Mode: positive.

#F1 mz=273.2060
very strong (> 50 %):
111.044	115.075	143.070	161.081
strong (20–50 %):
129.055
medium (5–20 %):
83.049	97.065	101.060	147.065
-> Ion C15H29O4+, likely [M+H]+ of C15H28O4; structure open. Likely class: Fatty Acyls. Estimated probability 0.99. Elutes at 0.7 min.
Fragment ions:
161.081 C7H13O4+
147.065 C6H11O4+
143.070 C7H11O3+
129.055 C6H9O3+
115.075 C6H11O2+
111.044 C6H7O2+
101.060 C5H9O2+
97.065 C6H9O+
83.049 C5H7O+

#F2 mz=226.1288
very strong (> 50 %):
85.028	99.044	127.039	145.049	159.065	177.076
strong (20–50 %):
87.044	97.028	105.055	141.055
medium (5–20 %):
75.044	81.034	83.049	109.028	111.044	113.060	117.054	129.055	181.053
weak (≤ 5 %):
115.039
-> Ion C8H20NO6+, likely [M+NH4]+ of C8H16O6; structure open. Likely class: Organooxygen compounds. Estimated probability 1.00. Elutes at 1.0 min.
Fragment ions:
177.076 C7H13O5+
159.065 C7H11O4+
145.049 C6H9O4+
141.055 C7H9O3+
129.055 C6H9O3+
127.039 C6H7O3+
117.054 C5H9O3+
115.039 C5H7O3+
113.060 C6H9O2+
111.044 C6H7O2+
109.028 C6H5O2+
105.055 C4H9O3+
99.044 C5H7O2+
97.028 C5H5O2+
87.044 C4H7O2+
85.028 C4H5O2+
83.049 C5H7O+
81.034 C5H5O+
75.044 C3H7O2+

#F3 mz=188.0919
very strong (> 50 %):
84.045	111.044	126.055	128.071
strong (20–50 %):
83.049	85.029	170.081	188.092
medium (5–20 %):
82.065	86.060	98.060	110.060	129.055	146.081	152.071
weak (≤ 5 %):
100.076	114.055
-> Ion formula C8H14NO4+; adduct and structure open. Likely class: Organooxygen compounds. May be an in-source fragment. Estimated probability 1.00. Elutes at 1.0 min.
Fragment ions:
188.092 precursor
170.081 C8H12NO3+
152.071 C8H10NO2+
146.081 C6H12NO3+
129.055 C6H9O3+
128.071 C6H10NO2+
126.055 C6H8NO2+
114.055 C5H8NO2+
111.044 C6H7O2+
110.060 C6H8NO+
100.076 C5H10NO+
98.060 C5H8NO+
86.060 C4H8NO+
85.029 C4H5O2+
84.045 C4H6NO+
83.049 C5H7O+
82.065 C5H8N+

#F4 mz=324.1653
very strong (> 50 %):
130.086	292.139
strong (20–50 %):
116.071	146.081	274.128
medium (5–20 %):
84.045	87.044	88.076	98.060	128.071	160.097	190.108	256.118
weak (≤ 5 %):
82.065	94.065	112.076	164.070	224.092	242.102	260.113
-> Ion formula C13H26NO8+; adduct and structure open. Likely class: Organooxygen compounds. Estimated probability 1.00. Elutes at 1.0 min.
Fragment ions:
292.139 C12H22NO7+
274.128 C12H20NO6+
260.113 C11H18NO6+
256.118 C12H18NO5+
242.102 C11H16NO5+
224.092 C11H14NO4+
190.108 C8H16NO4+
164.070 C9H10NO2+
160.097 C7H14NO3+
146.081 C6H12NO3+
130.086 C6H12NO2+
128.071 C6H10NO2+
116.071 C5H10NO2+
112.076 C6H10NO+
98.060 C5H8NO+
94.065 C6H8N+
88.076 C4H10NO+
87.044 C4H7O2+
84.045 C4H6NO+
82.065 C5H8N+

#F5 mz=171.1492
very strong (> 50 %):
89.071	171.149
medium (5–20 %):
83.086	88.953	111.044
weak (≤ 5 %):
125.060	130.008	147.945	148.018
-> Ion C9H19N2O+, likely [M+H]+ of C9H18N2O; structure open. Estimated probability 0.96. Elutes at 0.5 min.
Fragment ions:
171.149 precursor
89.071 C3H9N2O+
83.086 C6H11+

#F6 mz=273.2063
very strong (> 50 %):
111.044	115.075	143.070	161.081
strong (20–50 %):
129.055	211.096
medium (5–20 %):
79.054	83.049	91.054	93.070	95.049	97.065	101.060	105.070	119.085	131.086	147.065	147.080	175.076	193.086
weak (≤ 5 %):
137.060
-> Ion C15H29O4+, likely [M+H]+ of C15H28O4; structure open. Likely class: Fatty Acyls. Estimated probability 0.96. Elutes at 0.6 min.
Fragment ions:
161.081 C7H13O4+
147.080 C10H11O+
147.065 C6H11O4+
143.070 C7H11O3+
137.060 C8H9O2+
131.086 C10H11+
129.055 C6H9O3+
119.085 C9H11+
115.075 C6H11O2+
111.044 C6H7O2+
105.070 C8H9+
101.060 C5H9O2+
97.065 C6H9O+
95.049 C6H7O+
93.070 C7H9+
91.054 C7H7+
83.049 C5H7O+
79.054 C6H7+

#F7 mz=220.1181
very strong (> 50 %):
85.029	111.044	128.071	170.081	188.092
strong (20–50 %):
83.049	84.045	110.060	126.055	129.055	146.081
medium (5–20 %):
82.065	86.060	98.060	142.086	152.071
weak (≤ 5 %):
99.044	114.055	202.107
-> Ion C9H18NO5+, likely [M+H]+ of C9H17NO5; structure open. Likely class: Organooxygen compounds. Estimated probability 0.99. Elutes at 1.0 min.
Fragment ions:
202.107 C9H16NO4+
188.092 C8H14NO4+
170.081 C8H12NO3+
152.071 C8H10NO2+
146.081 C6H12NO3+
142.086 C7H12NO2+
129.055 C6H9O3+
128.071 C6H10NO2+
126.055 C6H8NO2+
114.055 C5H8NO2+
111.044 C6H7O2+
110.060 C6H8NO+
99.044 C5H7O2+
98.060 C5H8NO+
86.060 C4H8NO+
85.029 C4H5O2+
84.045 C4H6NO+
83.049 C5H7O+
82.065 C5H8N+

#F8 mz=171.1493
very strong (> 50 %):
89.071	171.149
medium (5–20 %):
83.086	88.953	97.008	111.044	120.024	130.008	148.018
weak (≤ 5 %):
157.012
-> Ion C9H19N2O+, likely [M+H]+ of C9H18N2O; structure open. Estimated probability 0.95. Elutes at 0.8 min.
Fragment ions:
171.149 precursor
89.071 C3H9N2O+
83.086 C6H11+

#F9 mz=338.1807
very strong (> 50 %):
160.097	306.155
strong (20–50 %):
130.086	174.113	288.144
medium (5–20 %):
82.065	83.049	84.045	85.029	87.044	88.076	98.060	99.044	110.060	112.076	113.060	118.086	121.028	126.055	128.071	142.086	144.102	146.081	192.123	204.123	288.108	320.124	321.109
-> Ion formula C14H28NO8+; adduct and structure open. Likely class: Organooxygen compounds. Estimated probability 1.00. Elutes at 1.0 min.
Fragment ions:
306.155 C13H24NO7+
288.144 C13H22NO6+
204.123 C9H18NO4+
192.123 C8H18NO4+
174.113 C8H16NO3+
160.097 C7H14NO3+
146.081 C6H12NO3+
144.102 C7H14NO2+
142.086 C7H12NO2+
130.086 C6H12NO2+
128.071 C6H10NO2+
126.055 C6H8NO2+
121.028 C7H5O2+
118.086 C5H12NO2+
113.060 C6H9O2+
112.076 C6H10NO+
110.060 C6H8NO+
99.044 C5H7O2+
98.060 C5H8NO+
88.076 C4H10NO+
87.044 C4H7O2+
85.029 C4H5O2+
84.045 C4H6NO+
83.049 C5H7O+
82.065 C5H8N+

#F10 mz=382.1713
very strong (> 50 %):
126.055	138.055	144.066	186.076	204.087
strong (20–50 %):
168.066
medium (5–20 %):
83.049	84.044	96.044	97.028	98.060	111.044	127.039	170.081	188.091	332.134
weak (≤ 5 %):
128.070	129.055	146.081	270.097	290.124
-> Ion C15H28NO10+, likely [M+H]+ of C15H27NO10; structure open. Likely class: Organooxygen compounds. Estimated probability 0.99. Elutes at 1.0 min.
Fragment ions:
332.134 C14H22NO8+
290.124 C12H20NO7+
270.097 C12H16NO6+
204.087 C8H14NO5+
188.091 C8H14NO4+
186.076 C8H12NO4+
170.081 C8H12NO3+
168.066 C8H10NO3+
146.081 C6H12NO3+
144.066 C6H10NO3+
138.055 C7H8NO2+
129.055 C6H9O3+
128.070 C6H10NO2+
127.039 C6H7O3+
126.055 C6H8NO2+
111.044 C6H7O2+
98.060 C5H8NO+
97.028 C5H5O2+
96.044 C5H6NO+
84.044 C4H6NO+
83.049 C5H7O+

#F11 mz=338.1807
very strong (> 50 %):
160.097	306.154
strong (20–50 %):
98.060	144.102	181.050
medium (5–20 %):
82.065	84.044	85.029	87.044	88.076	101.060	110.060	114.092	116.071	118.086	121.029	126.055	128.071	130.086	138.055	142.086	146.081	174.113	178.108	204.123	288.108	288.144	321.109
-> Ion formula C14H28NO8+; adduct and structure open. Likely class: Organooxygen compounds. Estimated probability 1.00. Elutes at 1.1 min.
Fragment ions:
306.154 C13H24NO7+
288.144 C13H22NO6+
204.123 C9H18NO4+
181.050 C9H9O4+
178.108 C7H16NO4+
174.113 C8H16NO3+
160.097 C7H14NO3+
146.081 C6H12NO3+
144.102 C7H14NO2+
142.086 C7H12NO2+
138.055 C7H8NO2+
130.086 C6H12NO2+
128.071 C6H10NO2+
126.055 C6H8NO2+
121.029 C7H5O2+
118.086 C5H12NO2+
116.071 C5H10NO2+
114.092 C6H12NO+
110.060 C6H8NO+
101.060 C5H9O2+
98.060 C5H8NO+
88.076 C4H10NO+
87.044 C4H7O2+
85.029 C4H5O2+
84.044 C4H6NO+
82.065 C5H8N+

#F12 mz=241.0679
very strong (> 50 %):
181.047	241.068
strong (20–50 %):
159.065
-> triacetin, CC(=O)OCC(COC(C)=O)OC(C)=O; C9H14O6, [M+Na]+. No standard was run. Likely class: Glycerolipids. Estimated probability 0.91. Elutes at 0.6 min.
Fragment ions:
241.068 precursor
181.047 C7H10NaO4+
159.065 C7H11O4+
Structure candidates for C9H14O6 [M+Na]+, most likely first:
triacetin, CC(=O)OCC(COC(C)=O)OC(C)=O (0.91)
not listed (0.09)

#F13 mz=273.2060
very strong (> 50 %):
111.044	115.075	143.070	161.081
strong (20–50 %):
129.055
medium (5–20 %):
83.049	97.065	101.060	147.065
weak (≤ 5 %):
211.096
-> Ion C15H29O4+, likely [M+H]+ of C15H28O4; structure open. Likely class: Fatty Acyls. Estimated probability 0.99. Elutes at 0.9 min.
Fragment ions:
161.081 C7H13O4+
147.065 C6H11O4+
143.070 C7H11O3+
129.055 C6H9O3+
115.075 C6H11O2+
111.044 C6H7O2+
101.060 C5H9O2+
97.065 C6H9O+
83.049 C5H7O+

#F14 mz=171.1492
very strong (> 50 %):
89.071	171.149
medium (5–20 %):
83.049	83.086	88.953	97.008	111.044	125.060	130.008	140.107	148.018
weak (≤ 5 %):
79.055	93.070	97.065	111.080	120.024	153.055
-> Ion C9H19N2O+, likely [M+H]+ of C9H18N2O; structure open. Estimated probability 0.94. Elutes at 1.1 min.
Fragment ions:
171.149 precursor
140.107 C8H14NO+
111.080 C7H11O+
97.065 C6H9O+
93.070 C7H9+
89.071 C3H9N2O+
83.086 C6H11+
83.049 C5H7O+
79.055 C6H7+

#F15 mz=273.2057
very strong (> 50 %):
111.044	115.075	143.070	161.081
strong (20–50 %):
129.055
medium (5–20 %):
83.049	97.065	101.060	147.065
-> Ion C15H29O4+, likely [M+H]+ of C15H28O4; structure open. Likely class: Fatty Acyls. Estimated probability 0.99. Elutes at 0.5 min.
Fragment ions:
161.081 C7H13O4+
147.065 C6H11O4+
143.070 C7H11O3+
129.055 C6H9O3+
115.075 C6H11O2+
111.044 C6H7O2+
101.060 C5H9O2+
97.065 C6H9O+
83.049 C5H7O+

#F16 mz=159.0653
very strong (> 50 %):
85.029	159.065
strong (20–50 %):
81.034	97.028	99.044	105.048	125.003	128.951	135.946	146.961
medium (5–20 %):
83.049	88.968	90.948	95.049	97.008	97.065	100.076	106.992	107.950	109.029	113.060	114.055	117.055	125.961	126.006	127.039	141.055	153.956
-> Ion formula C7H11O4+; adduct and structure open. May be an in-source fragment. Estimated probability 0.97. Elutes at 1.0 min.
Fragment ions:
159.065 precursor
141.055 C7H9O3+
127.039 C6H7O3+
117.055 C5H9O3+
113.060 C6H9O2+
109.029 C6H5O2+
99.044 C5H7O2+
97.065 C6H9O+
97.028 C5H5O2+
95.049 C6H7O+
85.029 C4H5O2+
83.049 C5H7O+
81.034 C5H5O+

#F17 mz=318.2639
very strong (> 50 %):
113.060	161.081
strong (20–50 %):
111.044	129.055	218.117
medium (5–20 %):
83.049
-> Level 4: C17H36NO4+. Elutes at 0.7 min.
Fragment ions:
161.081 C7H13O4+
129.055 C6H9O3+
113.060 C6H9O2+
111.044 C6H7O2+
83.049 C5H7O+

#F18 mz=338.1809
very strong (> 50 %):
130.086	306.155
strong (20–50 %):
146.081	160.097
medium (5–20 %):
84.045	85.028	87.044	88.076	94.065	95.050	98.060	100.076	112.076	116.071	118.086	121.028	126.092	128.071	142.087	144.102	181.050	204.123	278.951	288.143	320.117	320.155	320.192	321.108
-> Ion C14H28NO8+, likely [M+H]+ of C14H27NO8; structure open. Likely class: Organooxygen compounds. Estimated probability 0.95. Elutes at 0.7 min.
Fragment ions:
306.155 C13H24NO7+
288.143 C13H22NO6+
204.123 C9H18NO4+
181.050 C9H9O4+
160.097 C7H14NO3+
146.081 C6H12NO3+
144.102 C7H14NO2+
142.087 C7H12NO2+
130.086 C6H12NO2+
128.071 C6H10NO2+
126.092 C7H12NO+
121.028 C7H5O2+
118.086 C5H12NO2+
116.071 C5H10NO2+
112.076 C6H10NO+
100.076 C5H10NO+
98.060 C5H8NO+
95.050 C6H7O+
94.065 C6H8N+
88.076 C4H10NO+
87.044 C4H7O2+
85.028 C4H5O2+
84.045 C4H6NO+

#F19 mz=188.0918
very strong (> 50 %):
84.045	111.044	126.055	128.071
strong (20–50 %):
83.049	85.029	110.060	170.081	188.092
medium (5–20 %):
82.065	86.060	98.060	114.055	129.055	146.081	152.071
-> Ion formula C8H14NO4+; adduct and structure open. Likely class: Organooxygen compounds. May be an in-source fragment. Estimated probability 1.00. Elutes at 1.1 min.
Fragment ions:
188.092 precursor
170.081 C8H12NO3+
152.071 C8H10NO2+
146.081 C6H12NO3+
129.055 C6H9O3+
128.071 C6H10NO2+
126.055 C6H8NO2+
114.055 C5H8NO2+
111.044 C6H7O2+
110.060 C6H8NO+
98.060 C5H8NO+
86.060 C4H8NO+
85.029 C4H5O2+
84.045 C4H6NO+
83.049 C5H7O+
82.065 C5H8N+

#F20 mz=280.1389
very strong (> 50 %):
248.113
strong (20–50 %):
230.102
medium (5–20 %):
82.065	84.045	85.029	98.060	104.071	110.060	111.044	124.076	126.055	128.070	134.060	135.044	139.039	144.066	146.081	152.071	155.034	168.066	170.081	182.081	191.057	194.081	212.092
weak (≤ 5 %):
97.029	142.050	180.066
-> Ion C11H22NO7+, likely [M+H]+ of C11H21NO7; structure open. Likely class: Organooxygen compounds. Estimated probability 0.97. Elutes at 0.9 min.
Fragment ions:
248.113 C10H18NO6+
230.102 C10H16NO5+
212.092 C10H14NO4+
194.081 C10H12NO3+
182.081 C9H12NO3+
180.066 C9H10NO3+
170.081 C8H12NO3+
168.066 C8H10NO3+
152.071 C8H10NO2+
146.081 C6H12NO3+
144.066 C6H10NO3+
142.050 C6H8NO3+
139.039 C7H7O3+
135.044 C8H7O2+
134.060 C8H8NO+
128.070 C6H10NO2+
126.055 C6H8NO2+
124.076 C7H10NO+
111.044 C6H7O2+
110.060 C6H8NO+
104.071 C4H10NO2+
98.060 C5H8NO+
97.029 C5H5O2+
85.029 C4H5O2+
84.045 C4H6NO+
82.065 C5H8N+

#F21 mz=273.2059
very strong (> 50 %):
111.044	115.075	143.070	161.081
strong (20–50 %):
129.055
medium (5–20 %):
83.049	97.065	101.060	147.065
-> Ion C15H29O4+, likely [M+H]+ of C15H28O4; structure open. Likely class: Fatty Acyls. Estimated probability 0.99. Elutes at 1.0 min.
Fragment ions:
161.081 C7H13O4+
147.065 C6H11O4+
143.070 C7H11O3+
129.055 C6H9O3+
115.075 C6H11O2+
111.044 C6H7O2+
101.060 C5H9O2+
97.065 C6H9O+
83.049 C5H7O+

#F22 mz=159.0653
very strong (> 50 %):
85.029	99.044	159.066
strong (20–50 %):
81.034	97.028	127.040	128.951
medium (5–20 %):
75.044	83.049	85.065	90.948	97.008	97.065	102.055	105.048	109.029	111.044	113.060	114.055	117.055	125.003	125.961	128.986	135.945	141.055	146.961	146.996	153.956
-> Ion formula C7H11O4+; adduct and structure open. May be an in-source fragment. Estimated probability 1.00. Elutes at 0.9 min.
Fragment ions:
159.066 precursor
141.055 C7H9O3+
127.040 C6H7O3+
117.055 C5H9O3+
113.060 C6H9O2+
111.044 C6H7O2+
109.029 C6H5O2+
99.044 C5H7O2+
97.065 C6H9O+
97.028 C5H5O2+
85.065 C5H9O+
85.029 C4H5O2+
83.049 C5H7O+
81.034 C5H5O+
75.044 C3H7O2+

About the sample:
Source given for the study: environmental samples
Acquired on: Q Exactive
Study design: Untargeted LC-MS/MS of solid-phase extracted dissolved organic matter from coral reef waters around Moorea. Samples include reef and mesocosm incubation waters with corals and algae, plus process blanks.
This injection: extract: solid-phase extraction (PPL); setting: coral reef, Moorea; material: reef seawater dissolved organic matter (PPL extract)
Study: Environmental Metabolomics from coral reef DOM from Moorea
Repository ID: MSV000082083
